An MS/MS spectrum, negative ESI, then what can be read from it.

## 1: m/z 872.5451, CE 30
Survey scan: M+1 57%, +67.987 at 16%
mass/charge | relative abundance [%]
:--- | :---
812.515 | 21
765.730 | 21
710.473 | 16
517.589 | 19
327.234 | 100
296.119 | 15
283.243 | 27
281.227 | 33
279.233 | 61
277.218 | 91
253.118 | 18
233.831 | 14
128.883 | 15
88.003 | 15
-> [M+HCOO]- of PC 40:9, C48H78NO8P. Retention 773 s.
Peak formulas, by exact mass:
- 88.003: C2H2NO3-
- 277.218: C18H29O2-
- 279.233: C18H31O2-
- 281.227: C21H29-
- 283.243: C21H31-
- 296.119: C15H21O4P-•
- 327.234: C22H31O2-

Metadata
MS platform: Thermo Q Exactive Orbitrap
Run type: pooled QC
Method: negative mode
Run details: chromatography: Reversed phase; Imtakt Cadenza CD-C18 (150 x 2.1mm, 3um); material: Heart; sample source: Heart; genotype: WT
Title: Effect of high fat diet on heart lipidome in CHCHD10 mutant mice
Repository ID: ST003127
